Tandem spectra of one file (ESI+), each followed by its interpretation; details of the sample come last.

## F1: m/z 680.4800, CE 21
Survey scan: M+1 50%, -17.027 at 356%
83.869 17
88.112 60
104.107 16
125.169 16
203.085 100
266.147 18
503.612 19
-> Ion formula C42H67NO4P+; adduct and structure open. Another ion of the same compound would help confirm this. Retention 11.4 min.
Assigned peaks: 203.085: C16H11+

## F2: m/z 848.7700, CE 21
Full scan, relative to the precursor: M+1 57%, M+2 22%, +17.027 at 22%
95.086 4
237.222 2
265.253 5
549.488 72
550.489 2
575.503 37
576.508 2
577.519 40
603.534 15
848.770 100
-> triacylglycerol; TG 50:2; C53H98O6; [M+NH4]+. Retention 11.8 min.
Assigned peaks: 848.770: C53H102NO6+ precursor | 603.534: C39H71O4+ | 577.519: C37H69O4+ | 575.503: C37H67O4+ | 549.488: C35H65O4+ | 265.253: C18H33O+ | 95.086: C7H11+

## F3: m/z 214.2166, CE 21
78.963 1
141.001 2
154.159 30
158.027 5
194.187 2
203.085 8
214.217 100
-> Likely formula C13H27NO ([M+H]+, ion C13H28NO+). Retention 11.8 min.
Assigned peaks: 214.217: C13H28NO+ precursor | 154.159: C10H20N+

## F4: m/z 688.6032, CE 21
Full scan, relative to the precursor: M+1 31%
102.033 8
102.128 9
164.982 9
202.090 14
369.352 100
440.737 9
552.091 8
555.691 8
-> Level 3: CE 20:5 | C47H74O2 | [M+NH4]+. The chain is known only by its carbons and double bonds. Retention 11.5 min.
Assigned peaks: 369.352: C27H45+ | 102.128: C6H16N+ | 102.033: C7H4N+

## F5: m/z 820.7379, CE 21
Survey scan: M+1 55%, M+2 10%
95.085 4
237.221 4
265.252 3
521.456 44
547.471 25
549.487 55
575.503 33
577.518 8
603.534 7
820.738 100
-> triacylglycerol; TG 48:2; C51H94O6; [M+NH4]+. Retention 11.4 min.
Assigned peaks: 820.738: C51H98NO6+ precursor | 603.534: C39H71O4+ | 577.518: C37H69O4+ | 575.503: C37H67O4+ | 549.487: C35H65O4+ | 547.471: C35H63O4+ | 521.456: C33H61O4+ | 265.252: C18H33O+ | 237.221: C16H29O+ | 95.085: C7H11+

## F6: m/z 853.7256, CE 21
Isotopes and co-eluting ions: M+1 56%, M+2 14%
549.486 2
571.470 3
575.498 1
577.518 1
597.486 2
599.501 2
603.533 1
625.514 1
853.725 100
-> Likely formula C53H98O6 ([M+Na]+, ion C53H98NaO6+). Class: Glycerolipids. Retention 11.9 min.
Assigned peaks: 853.725: C53H98NaO6+ precursor | 599.501: C37H68NaO4+ | 597.486: C37H66NaO4+ | 577.518: C37H69O4+ | 571.470: C35H64NaO4+ | 549.486: C33H66NaO4+

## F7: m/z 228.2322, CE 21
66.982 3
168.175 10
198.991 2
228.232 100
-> Ion formula C14H30NO+; adduct and structure open. Retention 10.9 min.
Assigned peaks: 228.232: C14H30NO+ precursor | 168.175: C11H22N+

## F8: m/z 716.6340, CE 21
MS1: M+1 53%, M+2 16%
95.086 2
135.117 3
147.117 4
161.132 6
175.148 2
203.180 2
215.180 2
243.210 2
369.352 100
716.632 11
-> CE 22:5, C49H78O2, [M+NH4]+; cholesteryl ester by its class-specific fragments. Retention 11.9 min.
Assigned peaks: 716.632: C49H82NO2+ precursor | 369.352: C27H45+ | 161.132: C12H17+

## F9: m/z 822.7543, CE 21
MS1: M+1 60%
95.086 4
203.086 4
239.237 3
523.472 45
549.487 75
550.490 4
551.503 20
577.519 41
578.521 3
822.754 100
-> [M+NH4]+ of TG 48:1, C51H96O6 (rule-based lipid annotation). Sum composition; the individual chains are not resolved. Retention 11.7 min.
Assigned peaks: 822.754: C51H100NO6+ precursor | 577.519: C37H69O4+ | 551.503: C35H67O4+ | 549.487: C35H65O4+ | 523.472: C33H63O4+ | 239.237: C16H31O+ | 95.086: C7H11+

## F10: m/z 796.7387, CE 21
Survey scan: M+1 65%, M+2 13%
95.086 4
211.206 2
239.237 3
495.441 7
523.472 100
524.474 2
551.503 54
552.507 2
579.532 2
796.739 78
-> Level 3: TG 46:0 | C49H94O6 | [M+NH4]+. Retention 11.7 min.
Assigned peaks: 796.739: C49H98NO6+ precursor | 551.503: C35H67O4+ | 523.472: C33H63O4+ | 495.441: C31H59O4+ | 95.086: C7H11+

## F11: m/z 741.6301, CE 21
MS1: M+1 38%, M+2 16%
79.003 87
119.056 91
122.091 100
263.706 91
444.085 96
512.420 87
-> Unknown. Retention 11.7 min.

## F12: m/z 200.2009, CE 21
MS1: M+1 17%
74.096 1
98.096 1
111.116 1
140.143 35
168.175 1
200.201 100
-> Likely formula C12H25NO ([M+H]+, ion C12H26NO+). Retention 11.2 min.
Assigned peaks: 200.201: C12H26NO+ precursor | 140.143: C9H18N+

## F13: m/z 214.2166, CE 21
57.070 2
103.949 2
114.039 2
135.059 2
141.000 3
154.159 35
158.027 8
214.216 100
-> Likely formula C13H27NO ([M+H]+, ion C13H28NO+). Retention 11.0 min.
Assigned peaks: 214.216: C13H28NO+ precursor | 154.159: C10H20N+ | 57.070: C4H9+

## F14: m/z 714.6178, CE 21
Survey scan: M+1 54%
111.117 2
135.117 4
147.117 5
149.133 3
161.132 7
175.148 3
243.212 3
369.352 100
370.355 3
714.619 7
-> Lipid: CE 22:6 (C49H76O2, [M+NH4]+). Retention 11.7 min.
Assigned peaks: 714.619: C49H80NO2+ precursor | 369.352: C27H45+ | 161.132: C12H17+ | 147.117: C11H15+ | 135.117: C10H15+

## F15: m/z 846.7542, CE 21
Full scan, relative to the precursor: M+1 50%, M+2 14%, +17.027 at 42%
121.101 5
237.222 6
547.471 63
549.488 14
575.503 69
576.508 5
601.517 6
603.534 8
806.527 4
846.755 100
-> Lipid: TG 50:3 (C53H96O6, [M+NH4]+). Retention 11.5 min.
Assigned peaks: 846.755: C53H100NO6+ precursor | 603.534: C39H71O4+ | 575.503: C37H67O4+ | 549.488: C35H65O4+ | 547.471: C35H63O4+ | 237.222: C16H29O+ | 121.101: C9H13+

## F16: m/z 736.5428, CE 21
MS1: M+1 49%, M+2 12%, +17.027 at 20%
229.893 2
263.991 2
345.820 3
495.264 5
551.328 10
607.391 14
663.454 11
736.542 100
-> No confident match or formula. Retention 10.9 min.

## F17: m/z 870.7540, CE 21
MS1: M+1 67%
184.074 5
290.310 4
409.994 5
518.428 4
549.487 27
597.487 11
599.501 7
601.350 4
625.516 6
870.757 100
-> triacylglycerol; TG 52:5; C55H96O6; [M+NH4]+. Retention 11.5 min.
Assigned peaks: 870.757: C55H100NO6+ precursor | 597.487: C39H65O4+ | 549.487: C35H65O4+

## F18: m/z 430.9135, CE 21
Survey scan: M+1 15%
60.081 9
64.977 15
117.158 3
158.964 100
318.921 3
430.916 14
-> No confident match or formula. Retention 11.4 min.

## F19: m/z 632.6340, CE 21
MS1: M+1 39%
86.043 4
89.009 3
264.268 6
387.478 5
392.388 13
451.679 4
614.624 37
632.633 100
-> Ion formula C42H82NO2+; adduct and structure open. Retention 10.6 min.
Assigned peaks: 632.633: C42H82NO2+ precursor | 614.624: C42H80NO+ | 392.388: C26H50NO+ | 264.268: C18H34N+

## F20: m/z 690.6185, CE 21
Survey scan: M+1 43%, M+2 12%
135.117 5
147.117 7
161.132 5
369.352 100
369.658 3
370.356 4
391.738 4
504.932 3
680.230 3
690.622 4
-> [M+NH4]+ of CE 20:4, C47H76O2 (rule-based lipid annotation). Retention 11.8 min.
Assigned peaks: 690.622: C47H80NO2+ precursor | 369.352: C27H45+ | 161.132: C12H17+ | 147.117: C11H15+ | 135.117: C10H15+

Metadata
Organism or sample type: Homo sapiens; human cytomegalovirus
MS platform: Thermo Orbitrap Exploris 240
Sample: treatment: HCMV infection with phosphonoacetic acid; strain: primary human foreskin fibroblasts (HFF); material: cultured primary fibroblast cells; method: positive mode, reversed phase C18; time: 72 hours post infection; dose: 100 ug/mL
Project: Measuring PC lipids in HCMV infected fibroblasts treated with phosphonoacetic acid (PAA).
